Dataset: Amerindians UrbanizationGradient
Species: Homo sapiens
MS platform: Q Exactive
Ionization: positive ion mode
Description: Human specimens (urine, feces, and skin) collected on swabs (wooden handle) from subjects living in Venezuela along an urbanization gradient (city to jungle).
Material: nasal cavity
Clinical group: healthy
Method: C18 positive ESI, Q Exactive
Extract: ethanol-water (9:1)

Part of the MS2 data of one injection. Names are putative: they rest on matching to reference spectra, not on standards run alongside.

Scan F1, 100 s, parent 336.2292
Big peaks: 206.118 [C12H16NO2+], 336.228 [precursor]
Mid-size peaks: 107.049 [C7H7O+], 319.201 [C18H27N2O3+]
Small peaks: 72.081 [C4H10N+], 114.091 [C6H12NO+], 120.081 [C8H10N+], 149.059, 207.121, 234.124 [C12H16N3O2+]
Assignment: Ion C18H30N3O3+, likely [M+H]+ of C18H29N3O3; structure open.
Chance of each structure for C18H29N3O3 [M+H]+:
  CC(=O)NCCCCNCCCNC(=O)CCc1ccc(O)cc1 (in silico), p=0.20
  something else, p=0.80

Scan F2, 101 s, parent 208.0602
Big peaks: 84.960, 162.055 [C9H8NO2+]
Mid-size peaks: 143.997
Small peaks: 102.970, 120.981, 125.986, 149.060, 149.096, 163.058, 190.050 [C10H8NO3+]
Assignment: Ion C10H10NO4+, likely [M+H]+ of C10H9NO4; structure open.
Chance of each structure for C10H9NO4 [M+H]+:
  2-(6-hydroxy-2-oxo-1,3-dihydroindol-3-yl)acetic acid, O=C(O)CC1C(=O)Nc2cc(O)ccc21, p=0.09
  2-(7-hydroxy-2-oxo-1,3-dihydroindol-3-yl)acetic acid, O=C(O)CC1C(=O)Nc2c(O)cccc21, p=0.06
  2-(5-hydroxy-2-oxo-1,3-dihydroindol-3-yl)acetic acid, O=C(O)CC1C(=O)Nc2ccc(O)cc21 (in silico), p=0.04
  2-(5,6-dihydroxy-1H-indol-3-yl)acetic acid, O=C(O)Cc1c[nH]c2cc(O)c(O)cc12, p=0.03
  something else, p=0.78

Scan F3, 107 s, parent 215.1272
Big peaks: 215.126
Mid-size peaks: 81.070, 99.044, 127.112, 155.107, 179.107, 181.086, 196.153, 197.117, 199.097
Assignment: Unassigned.

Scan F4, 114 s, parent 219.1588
Big peaks: 71.049 [C4H7O+], 73.065 [C4H9O+], 93.070 [C7H9+], 95.086 [C7H11+], 97.065 [C6H9O+], 99.080 [C6H11O+], 172.952, 183.138 [C11H19O2+]
Mid-size peaks: 165.128 [C11H17O+], 183.103
Assignment: Ion C11H23O4+, likely [M+H]+ of C11H22O4; structure open.

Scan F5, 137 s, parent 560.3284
Big peaks: 89.060 [C4H9O2+], 133.086
Mid-size peaks: 69.034 [C4H5O+], 87.044 [C4H7O2+], 99.044 [C5H7O2+], 111.044 [C6H7O2+], 155.070 [C8H11O3+], 231.054 [C12H9NO4+•], 387.134, 543.305
Assignment: Ion C24H50NO13+, likely [M+NH4]+ of C24H46O13; structure open.

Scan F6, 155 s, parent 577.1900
Big peaks: 234.086 [C11H15NaO4+•], 577.190 [precursor]
Mid-size peaks: 235.095 [C11H16NaO4+]
Small peaks: 84.081, 102.091, 189.051, 219.063 [C10H12NaO4+], 287.056 [C15H11O6+], 305.135 [C15H22NaO5+], 365.084 [C15H18NaO9+]
Assignment: Ion C26H34NaO13+, likely [M+Na]+ of C26H34O13; structure open. Class: Tannins.
Chance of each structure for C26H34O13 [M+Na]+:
  COc1cc(C(=O)OCC2OC(Oc3c(OC)cc(CCCO)cc3OC)C(O)C(O)C2O)cc(OC)c1O (in silico), p=0.20
  something else, p=0.80

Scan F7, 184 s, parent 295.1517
Big peaks: 295.151 [precursor]
Mid-size peaks: 209.117 [C12H17O3+]
Small peaks: 71.049 [C4H7O+], 93.070 [C7H9+], 95.086 [C7H11+], 99.044 [C5H7O2+], 107.086 [C8H11+], 125.060 [C7H9O2+], 127.112 [C8H15O+], 277.180
Assignment: Composition C14H24NaO5+; not identified further. Another ion of the same compound would help confirm this.

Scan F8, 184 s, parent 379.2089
Big peaks: 379.210 [precursor]
Mid-size peaks: 209.118 [C12H17O3+], 263.125 [C13H20NaO4+]
Small peaks: 81.070 [C6H9+], 95.086 [C7H11+], 99.044 [C5H7O2+], 107.085 [C8H11+], 109.065 [C7H9O+], 125.096, 321.168 [C16H26NaO5+]
Assignment: Composition C19H32NaO6+; not identified further. Another ion of the same compound would help confirm this.

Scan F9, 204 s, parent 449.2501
Big peaks: 449.250 [precursor]
Mid-size peaks: 81.070 [C6H9+], 95.086 [C7H11+], 97.101 [C7H13+], 123.080 [C8H11O+], 125.096, 151.075 [C9H11O2+], 189.112 [C9H17O4+], 227.128 [C12H19O4+], 245.138 [C12H21O5+]
Assignment: Composition C23H38NaO7+; not identified further. Another ion of the same compound would help confirm this.

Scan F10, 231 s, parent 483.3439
Big peaks: 59.050, 337.252 [C24H33O+], 412.285 [C26H38NO3+], 430.295 [C26H40NO4+]
Mid-size peaks: 76.040 [C2H6NO2+], 117.091, 123.042, 209.133 [C16H17+], 227.144 [C16H19O+], 319.242 [C24H31+]
Assignment: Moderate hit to glycocholic acid, CC(CCC(O)=NCC(=O)O)C1CCC2C3C(O)CC4CC(O)CCC4(C)C3CC(O)C12C; C26H43NO6 as [M+NH4]+. The formula is firmer than the structure.

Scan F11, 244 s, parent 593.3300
Big peaks: 180.102 [C10H14NO2+], 301.154 [C17H21N2O3+]
Mid-size peaks: 302.156, 303.171 [C17H23N2O3+], 593.326
Small peaks: 59.050, 81.070, 125.096, 181.106, 377.195 [C21H29O6+]
Assignment: Ion C33H45N4O6+, likely [M+H]+ of C33H44N4O6; structure open.
Chance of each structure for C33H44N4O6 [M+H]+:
  Urobilinogen, CCC1=C(C)C(Cc2[nH]c(Cc3[nH]c(CC4NC(=O)C(C)=C4CC)c(C)c3CCC(=O)O)c(CCC(=O)O)c2C)NC1=O, p=0.30
  something else, p=0.70

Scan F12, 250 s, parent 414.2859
Big peaks: 209.117 [C12H17O3+], 379.249 [C22H35O5+]
Mid-size peaks: 93.070 [C7H9+], 99.044 [C5H7O2+], 107.086 [C8H11+], 109.101 [C8H13+], 121.101, 125.096, 183.138 [C11H19O2+], 197.117 [C11H17O3+]
Assignment: Ion C22H40NO6+, likely [M+NH4]+ of C22H36O6; structure open.

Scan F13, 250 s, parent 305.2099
Big peaks: 149.096 [C10H13O+]
Mid-size peaks: 123.117 [C9H15+], 133.065 [C9H9O+]
Small peaks: 81.070 [C6H9+], 84.045, 107.085 [C8H11+], 109.065 [C7H9O+], 135.080 [C9H11O+], 137.060 [C8H9O2+], 287.201 [C19H27O2+]
Assignment: Ion C19H29O3+, likely [M+H]+ of C19H28O3; structure open.

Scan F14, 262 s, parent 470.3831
Big peaks: 227.128 [C12H19O4+], 381.315 [C27H41O+], 399.326 [C27H43O2+], 417.336 [C27H45O3+]
Mid-size peaks: 81.070 [C6H9+], 107.086 [C8H11+], 109.101 [C8H13+], 125.096, 145.101 [C11H13+], 245.138 [C12H21O5+]
Assignment: Ion C27H52NO5+, likely [M+NH4]+ of C27H48O5; structure open.

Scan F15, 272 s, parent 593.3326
Big peaks: 180.102 [C10H14NO2+], 303.170 [C17H23N2O3+]
Mid-size peaks: 124.076 [C7H10NO+], 125.096, 227.128
Small peaks: 83.086 [C6H11+], 97.101 [C7H13+], 189.112 [C9H17O4+], 213.112 [C11H17O4+], 228.132
Assignment: Ion C33H45N4O6+, likely [M+H]+ of C33H44N4O6; structure open. Class: Tetrapyrroles and derivatives.
Chance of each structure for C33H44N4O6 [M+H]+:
  Urobilinogen, CCC1=C(C)C(Cc2[nH]c(Cc3[nH]c(CC4NC(=O)C(C)=C4CC)c(C)c3CCC(=O)O)c(CCC(=O)O)c2C)NC1=O, p=0.27
  something else, p=0.73

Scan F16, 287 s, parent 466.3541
Big peaks: 395.295 [C27H39O2+], 413.305 [C27H41O3+]
Mid-size peaks: 95.085 [C7H11+], 107.086 [C8H11+], 109.101 [C8H13+], 145.101 [C11H13+], 287.200, 313.216, 377.285 [C27H37O+], 431.317 [C27H43O4+]
Assignment: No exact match. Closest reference: trihydroxycholestanoic acid, CC(CCCC(C)C1CCC2C3C(O)CC4CC(O)CCC4(C)C3CC(O)C12C)C(=O)O ([M+NH4]+ 468.3684), shifted by -2.0157 (-H2). That gives C27H44O5 ([M+NH4]+). Probably two fewer hydrogens (one more ring or double bond); the site is not known. The link is tentative.

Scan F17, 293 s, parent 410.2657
Big peaks: 238.253 [C16H32N+], 256.263 [C16H34NO+]
Mid-size peaks: 84.081 [C5H10N+], 392.256, 410.268 [precursor]
Small peaks: 95.086 [C7H11+], 155.010 [C3H8O5P+], 227.128, 239.257, 336.230 [C16H35NO4P+]
Assignment: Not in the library, but it fragments like LPE O-18:2 offset by -54.0470 = -C4H6. Formula C19H40NO6P, [M+H]+. The scaffold is a hypothesis.

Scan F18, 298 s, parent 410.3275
Big peaks: 357.279 [C24H37O2+]
Mid-size peaks: 339.268 [C24H35O+], 356.267
Small peaks: 81.071, 95.087, 135.117 [C10H15+], 215.180 [C16H23+], 338.256, 358.283, 374.277
Assignment: C24H40O4, [M+NH4]+: Deoxycholic acid or an isomer (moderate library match). CC(CCC(=O)O)C1CCC2C3CCC4CC(O)CCC4(C)C3CC(O)C12C Could also be ChenoDeoxyCholic acid (CC(CCC(=O)O)C1CCC2C3C(O)CC4CC(O)CCC4(C)C3CCC12C).

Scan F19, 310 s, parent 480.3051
Big peaks: 339.290 [C21H39O3+]
Mid-size peaks: 62.061 [C2H8NO+], 69.070 [C5H9+], 81.070 [C6H9+], 83.086 [C6H11+], 95.086 [C7H11+], 97.101 [C7H13+], 109.101 [C8H13+], 155.011 [C3H8O5P+], 165.091 [C10H13O2+]
Assignment: [M+H]+ of LPE 18:1, C23H46NO7P.

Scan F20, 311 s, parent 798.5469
Big peaks: 538.519 [C34H68NO3+]
Mid-size peaks: 81.070 [C6H9+], 95.086 [C7H11+], 184.073 [C5H15NO4P+], 326.305 [C20H40NO2+]
Small peaks: 67.055 [C5H7+], 109.101 [C8H13+], 312.289 [C19H38NO2+], 520.509 [C34H66NO2+], 539.523
Assignment: Ion C40H81NO12P+, likely [M+H]+ of C40H80NO12P; structure open.

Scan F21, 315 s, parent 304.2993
Big peaks: 304.299 [precursor]
Mid-size peaks: 80.050 [C5H6N+], 91.054 [C7H7+]
Small peaks: 57.070 [C4H9+], 58.066 [C3H8N+], 71.086 [C5H11+], 95.086 [C7H11+], 109.101 [C8H13+], 212.237 [C14H30N+], 263.200
Assignment: Composition C21H38N+; not identified further.

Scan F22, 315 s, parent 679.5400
Big peaks: 538.519 [C34H68NO3+]
Mid-size peaks: 81.070 [C6H9+], 95.086 [C7H11+], 326.305 [C20H40NO2+]
Small peaks: 67.055 [C5H7+], 83.086 [C6H11+], 109.101 [C8H13+], 184.074 [C5H15NO4P+], 520.509 [C34H66NO2+], 539.523
Assignment: Composition C36H76N2O7P+; not identified further.

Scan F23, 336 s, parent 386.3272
Big peaks: 57.070 [C4H9+], 81.070 [C6H9+], 83.086 [C6H11+], 93.070 [C7H9+], 95.086 [C7H11+], 97.101 [C7H13+], 101.023, 109.101 [C8H13+], 333.279 [C22H37O2+], 351.290 [C22H39O3+]
Assignment: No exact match. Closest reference: Neodihydroprotolichesterinic acid, CC1C(=O)OC(CCCCCCCCCC(C)(C)C)C1C(=O)O ([M+NH4]+ 344.2795), shifted by +42.0470 (+C3H6). Formula C22H40O4, [M+NH4]+. The link is tentative.

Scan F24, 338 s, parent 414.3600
Big peaks: 95.086 [C7H11+], 379.321 [C24H43O3+]
Mid-size peaks: 81.070 [C6H9+], 83.086 [C6H11+], 85.029 [C4H5O2+], 109.101 [C8H13+], 119.086 [C9H11+], 127.112 [C8H15O+], 155.107 [C9H15O2+], 361.310 [C24H41O2+]
Assignment: Ion C24H48NO4+, likely [M+NH4]+ of C24H44O4; structure open.

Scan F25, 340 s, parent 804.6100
Big peaks: 89.060 [C4H9O2+], 133.086
Mid-size peaks: 57.070 [C4H9+], 71.086 [C5H11+], 85.101 [C6H13+], 87.044 [C4H7O2+], 117.091 [C6H13O2+], 177.112 [C8H17O4+], 184.073 [C9H12O4+•]
Small peaks: 73.065 [C4H9O+]
Assignment: Ion C40H86NO14+, likely [M+NH4]+ of C40H82O14; structure open.
Chance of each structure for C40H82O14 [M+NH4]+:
  CCCCCCCCCCCCCCOCCOCCOCCOCCOCCOCCOCCOCCOCCOCCOCCOCCOCCO, p=0.51
  something else, p=0.49

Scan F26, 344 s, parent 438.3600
Big peaks: 375.326 [C25H43O2+], 385.310 [C26H41O2+], 403.321 [C26H43O3+]
Mid-size peaks: 81.070 [C6H9+], 95.086 [C7H11+], 99.044 [C5H7O2+], 109.101 [C8H13+], 221.154 [C14H21O2+], 235.169 [C15H23O2+], 421.333 [C26H45O4+]
Assignment: Ion C26H48NO4+, likely [M+NH4]+ of C26H44O4; structure open.

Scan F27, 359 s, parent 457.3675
Big peaks: 439.357 [C30H47O2+]
Mid-size peaks: 81.070 [C6H9+], 95.086 [C7H11+], 109.101 [C8H13+], 123.117 [C9H15+], 137.133 [C10H17+], 175.148 [C13H19+], 243.211 [C18H27+], 411.362 [C29H47O+], 457.368 [precursor]
Assignment: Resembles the [M+H-H2O]+ spectrum of Maslinic acid (CC1(C)CCC2(C(=O)O)CCC3(C)C(=CCC4C5(C)CC(O)C(O)C(C)(C)C5CCC43C)C2C1, m/z 455.3520); the precursor differs by +H2. That gives C30H49O3+. The link is tentative.

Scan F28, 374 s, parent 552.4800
Big peaks: 89.060, 133.086
Mid-size peaks: 57.070 [C4H9+], 71.086 [C5H11+], 85.101 [C6H13+], 87.044 [C4H7O2+], 177.112, 264.268 [C18H34N+], 278.284 [C19H36N+]
Small peaks: 97.101 [C7H13+]
Assignment: Composition C30H66NO7+; not identified further. Class: Organooxygen compounds.

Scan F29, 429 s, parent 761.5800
Big peaks: 59.050 [C3H7O+], 184.073 [C5H15NO4P+]
Mid-size peaks: 57.034 [C3H5O+], 73.065 [C4H9O+], 86.097 [C5H12N+], 87.044 [C4H7O2+], 115.076 [C6H11O2+], 117.091 [C6H13O2+], 761.587 [precursor]
Small peaks: 55.055 [C4H7+]
Assignment: Composition C41H82N2O8P+; not identified further. Class: Glycerophospholipids.

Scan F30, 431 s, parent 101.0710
Big peaks: 59.061 [C2H7N2+]
Mid-size peaks: 60.045 [C2H6NO+]
Small peaks: 57.070, 58.066 [C3H8N+], 101.071 [precursor]
Assignment: Composition C4H9N2O+; not identified further. Class: Carboxylic acids and derivatives.
